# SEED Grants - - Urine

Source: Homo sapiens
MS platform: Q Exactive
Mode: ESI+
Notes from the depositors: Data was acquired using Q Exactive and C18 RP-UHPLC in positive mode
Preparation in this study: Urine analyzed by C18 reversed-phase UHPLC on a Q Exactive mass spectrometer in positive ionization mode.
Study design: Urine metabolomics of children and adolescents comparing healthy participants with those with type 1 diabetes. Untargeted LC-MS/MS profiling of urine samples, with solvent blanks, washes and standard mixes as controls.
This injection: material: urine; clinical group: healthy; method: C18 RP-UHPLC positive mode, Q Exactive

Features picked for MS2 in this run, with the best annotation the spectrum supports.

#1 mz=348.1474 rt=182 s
strong (>30%): 130.0498 [C5H8NO3+] 107.0855 [C8H11+] 162.0219 [C5H8NO3S+] 153.1274 [C10H17O+] 122.0269 [C3H8NO2S+] 135.1166 [C10H15+] 149.0960 [C10H13O+] 164.0376 [C5H10NO3S+]
medium (5-30%): 93.0698 [C7H9+] 95.0855 [C7H11+] 141.0180 [C6H5O4+] 84.0444 [C4H6NO+] 74.0060 [C2H4NS+] 123.1166 [C9H15+] 88.0393 [C3H6NO2+] 81.0700 [C6H9+] 85.0284 [C4H5O2+] 167.1066 [C10H15O2+] 136.1201 120.0113 [C3H6NO2S+] 154.1306 121.1010 [C9H13+] 105.0696 [C8H9+] 151.1119 [C10H15O+] 79.0543 [C6H7+] 109.1012 [C8H13+] 138.0220 [C3H8NO3S+] 146.0271 [C5H8NO2S+] 118.0322 [C4H8NOS+] 131.0853 [C10H11+] 180.0327 [C5H10NO4S+] 133.1013 [C10H13+] 108.0889 199.0211 69.0701 [C5H9+] 284.1309 [C14H22NO3S+ (loss of CH2O2 + H2O)]
-> The ion is C15H26NO6S+. This ion alone may not settle the call.

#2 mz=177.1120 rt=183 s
strong (>30%): 103.0389 [C4H7O3+ (loss of C4H10O)]
medium (5-30%): 130.0652 114.0372 57.0703 [C4H9+] 75.0443 [C3H7O2+] 135.0075 114.0912 131.0853
weak (<5%): 121.0495 [C4H9O4+ (loss of C4H8)] 116.9970 90.9475 117.0698 59.0496 [C3H7O+] 55.0547 [C4H7+] 131.0692 107.0491 133.0648 93.0699 133.1014 98.9865 104.0423 107.0854 91.0542 167.0243
-> C8H17O4+; most likely C8H16O4 as [M+H]+. No structure assigned.

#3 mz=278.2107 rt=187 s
strong (>30%): 278.2108 [C17H28NO2+ (precursor)] 91.0542 [C7H7+]
medium (5-30%): 186.1487 [C10H20NO2+ (loss of C7H8)] 58.0655 [C3H8N+] 165.0910 [C10H13O2+]
weak (<5%): 92.0575 187.1526
-> C17H28NO2+; most likely C17H28NO2 as [M]+. No structure assigned. Class: Benzene and substituted derivatives.
Possible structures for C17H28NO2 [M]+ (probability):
C[N+](C)(CCCCCCCC(=O)O)Cc1ccccc1 (in silico) (0.24)
not listed (0.76)

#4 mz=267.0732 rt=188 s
strong (>30%): 98.0212 [C2H5NNaO2+] 170.0600 [C11H8NO+ (loss of C2H4NNaO2)] 192.0419 [C11H7NNaO+ (loss of C2H5NO2)] 267.0737 [C13H12N2NaO3+ (precursor)]
medium (5-30%): 203.1065 149.0960 207.1013
weak (<5%): 171.0632 231.1010 165.0547 [C9H9O3+] 101.0231 [C4H5O3+] 107.0490 193.0455 221.1170 189.0910 249.1119 210.0531 197.0810 163.1117 133.0646
-> C13H12N2NaO3+; most likely C13H12N2O3 as [M+Na]+. No structure assigned.
Possible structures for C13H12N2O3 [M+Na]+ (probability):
Indolyl-3-acryloylglycine, O=C(O)CNC(=O)C=Cc1c[nH]c2ccccc12 (0.18)
2-[3-(1H-indol-2-yl)prop-2-enoylamino]acetic acid, O=C(O)CNC(=O)C=Cc1cc2ccccc2[nH]1 (0.18)
not listed (0.64)

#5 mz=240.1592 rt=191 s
strong (>30%): 240.1592 [C13H22NO3+ (precursor)] 222.1488 [C13H20NO2+ (loss of H2O)]
medium (5-30%): 110.0600 [C6H8NO+] 194.1538 [C12H20NO+ (loss of CH2O2)] 204.1379 [C13H18NO+ (loss of 2 H2O)] 134.0962 [C9H12N+] 212.1644 [C12H22NO2+ (loss of CO)] 96.0442 [C5H6NO+]
weak (<5%): 105.0335 [C7H5O+] 176.1432 [C12H18N+ (loss of CH2O2 + H2O)] 81.0699 [C6H9+] 107.0855 [C8H11+] 223.1520 124.0755 [C7H10NO+] 70.0654 [C4H8N+] 114.0662 95.0853 [C7H11+] 98.0599 [C5H8NO+] 194.0933 166.1593 [C11H20N+ (loss of C2H2O3)] 109.1014 [C8H13+] 119.0850 93.0699 135.0801 180.1381 149.1321 69.0702 177.1271 159.1168 121.1011 133.1010 89.0597 194.1174 55.0547 140.0452 197.1281
-> C13H22NO3+; most likely C13H21NO3 as [M+H]+. No structure assigned.

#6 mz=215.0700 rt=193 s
strong (>30%): 137.0233 [C7H5O3+ (loss of C6H6)] 215.0695 [C13H11O3+ (precursor)] 72.0810
medium (5-30%): 105.0334 [C7H5O+] 85.0284 [C4H5O2+] 133.1012 151.1119 107.0855 81.0700 150.0072 95.0856 151.0752
weak (<5%): 109.1012 149.9961 105.0699 93.0697 61.0401 81.0334 97.0649 192.0288 109.0646 155.0821 137.0704 178.1665 137.0599 179.1063 69.0703 89.9637 91.0542
-> The ion is C13H11O3+. This ion alone may not settle the call.

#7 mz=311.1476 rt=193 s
strong (>30%): 311.1473 [C16H23O6+ (precursor)] 107.0854 [C8H11+] 135.1167 [C10H15+] 93.0698 [C7H9+]
medium (5-30%): 265.1430 [C15H21O4+ (loss of CH2O2)] 247.1325 [C15H19O3+ (loss of CH2O2 + H2O)] 293.1380 [C16H21O5+ (loss of H2O)] 163.1117 [C11H15O+] 81.0700 [C6H9+] 123.0803 [C8H11O+] 105.0698 [C8H9+] 85.0285 [C4H5O2+] 121.1012 [C9H13+] 145.1011 [C11H13+] 147.1166 [C11H15+] 131.0856 [C10H11+] 159.1169 [C12H15+] 223.1328 [C13H19O3+ (loss of C3H4O3)] 229.1219 [C15H17O2+ (loss of CH6O4)] 95.0854 [C7H11+] 205.1221 [C13H17O2+] 187.1120 [C13H15O+] 61.0401 165.1273 [C11H17O+] 215.1071 [C14H15O2+ (loss of C2H8O4)] 133.1013 [C10H13+] 173.0959 [C12H13O+] 169.1010 [C13H13+] 119.0853 [C9H11+] 153.1272 [C10H17O+] 109.1011 [C8H13+] 275.1279 [C16H19O4+ (loss of 2 H2O)] 233.1174 [C14H17O3+ (loss of C2H6O3)] 283.1538 [C15H23O5+ (loss of CO)] 201.1272 [C14H17O+] 236.1396 [C14H20O3+•]
-> The ion is C16H23O6+.
Possible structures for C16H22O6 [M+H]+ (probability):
CC1=C(C(=O)O)OC2OC3(C)CCC4C(C)CCC1C24OO3 (0.18)
CC1CCC2C(C3CO3)C(=O)OC3OC4(C)CCC1C32OO4 (0.09)
not listed (0.73)

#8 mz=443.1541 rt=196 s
strong (>30%): 207.1015 [C12H15O3+] 249.1118 [C14H17O4+] 203.1066 [C13H15O2+]
medium (5-30%): 165.0546 [C9H9O3+] 231.1016 [C14H15O3+] 189.0909 [C12H13O2+] 267.1215 [C14H19O5+] 221.1171 [C13H17O3+] 85.0284 [C4H5O2+] 233.1174 [C14H17O3+] 407.1338 [C20H23O9+ (loss of 2 H2O)] 153.0545 [C8H9O3+] 137.0597 [C8H9O2+] 141.0180 [C6H5O4+] 149.0961 [C10H13O+] 425.1422 [C20H25O10+ (loss of H2O)] 211.0601 [C10H11O5+] 193.0492 [C10H9O4+] 163.1118 [C11H15O+] 208.1049 192.0657 161.0958 [C11H13O+]
weak (<5%): 185.0958 [C13H13O+] 120.0807 251.1277 [C14H19O4+] 203.0009 114.0662 147.0804 [C10H11O+] 365.1222 [C18H21O8+ (loss of C2H6O3)] 123.0438 [C7H7O2+] 107.0853 [C8H11+] 55.0183 [C3H3O+] 175.1118 133.1010 273.1126 175.0755
-> The ion is C20H27O11+.

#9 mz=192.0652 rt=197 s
strong (>30%): 116.0494 [C8H6N+ (loss of C2H4O3)] 148.0755 [C9H10NO+ (loss of CO2)] 133.0521 [C8H7NO+•] 117.0573 [C8H7N+•] 192.0652 [C10H10NO3+ (precursor)]
medium (5-30%): 132.0443 [C8H6NO+ (loss of C2H4O2)] 105.0572 [C7H7N+•] 174.0547 [C10H8NO2+ (loss of H2O)] 134.0603 [C8H8NO+ (loss of C2H2O2)] 177.0417 104.0493 [C7H6N+ (loss of C3H4O3)] 91.0541 [C7H7+]
weak (<5%): 123.0676 161.0473 133.1011 149.0790 160.0391 159.0313 145.1012 118.0653 131.0853
-> The ion is C10H10NO3+. Class: Indoles and derivatives.

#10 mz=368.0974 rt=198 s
strong (>30%): 192.0653 [C10H10NO3+] 85.0284 [C4H5O2+]
medium (5-30%): 148.0755 [C9H10NO+] 116.0493 [C8H6N+] 174.0548 [C10H8NO2+] 119.0854 [C9H11+] 133.0521 [C8H7NO+•] 161.0959 [C11H13O+] 117.0575 [C8H7N+•] 189.0909 [C12H13O2+] 157.1222 60.0811 [C3H10N+] 147.0803 [C10H11O+] 177.0418 133.1010 [C10H13+] 139.1117 121.0647 [C8H9O+] 105.0698 [C8H9+]
weak (<5%): 132.0442 [C8H6NO+] 193.0689 175.1477 91.0540 [C7H7+] 107.0492 [C7H7O+] 105.0334 144.1019 143.0854 157.0491 291.1222 111.1168 171.0806 193.1198 114.0661 207.1017 134.0595 263.1281
-> The ion is C16H18NO9+. Class: Organooxygen compounds.

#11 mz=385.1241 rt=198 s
strong (>30%): 192.0653 [C10H10NO3+] 191.1428 [C13H19O+]
medium (5-30%): 151.1115 [C10H15O+] 209.1147 209.1534 [C13H21O2+] 148.0755 [C9H10NO+] 116.0493 [C8H6N+] 114.0659 85.0284 [C4H5O2+] 121.1012 [C9H13+] 133.1011 [C10H13+] 149.0963 [C10H13O+] 174.0548 [C10H8NO2+] 125.0957 [C8H13O+] 107.0855 [C8H11+] 163.1482 [C12H19+] 133.0520 135.0804 [C9H11O+] 173.1317 [C13H17+] 149.1324 [C11H17+] 95.0853 [C7H11+] 193.0687 109.1014 [C8H13+]
weak (<5%): 191.1065 [C12H15O2+] 141.0178 [C6H5O4+] 147.1169 [C11H15+] 117.0572 137.0963 [C9H13O+] 83.0492 145.1007 69.0702 61.0400 99.0807 131.0854 163.1117 93.0698
-> C16H21N2O9+; most likely C16H17NO9 as [M+NH4]+. No structure assigned. Class: Organooxygen compounds.
Possible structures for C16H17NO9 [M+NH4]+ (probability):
COn1cc(C(=O)OC2OC(C(=O)O)C(O)C(O)C2O)c2ccccc21 (in silico) (0.12)
not listed (0.88)

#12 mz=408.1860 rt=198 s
strong (>30%): 149.1324 [C11H17+] 151.1116 [C10H15O+] 179.1065 [C11H15O2+] 197.0807 [C10H13O4+] 215.1275 [C11H19O4+] 197.1170 [C11H17O3+]
medium (5-30%): 133.1011 [C10H13+] 93.0698 [C7H9+] 107.0854 [C8H11+] 169.1221 [C10H17O2+] 150.1357 195.1378 [C12H19O2+] 81.0700 [C6H9+] 177.1273 [C12H17O+] 99.0803 [C6H11O+] 109.1011 [C8H13+] 233.1508 135.1167 [C10H15+] 293.1370 [C16H21O5+] 123.1166 [C9H15+] 141.0180 [C6H5O4+] 100.0756 167.1429 [C11H19O+] 213.1485 [C12H21O3+] 67.0545 [C5H7+] 121.1011 [C9H13+] 233.1155 79.0543 [C6H7+] 71.0856 [C5H11+] 161.0961 [C11H13O+] 111.0442 [C6H7O2+] 69.0702 [C5H9+] 95.0854 [C7H11+] 169.1340 135.0803 [C9H11O+] 196.1414
-> The ion is C17H30NO10+.
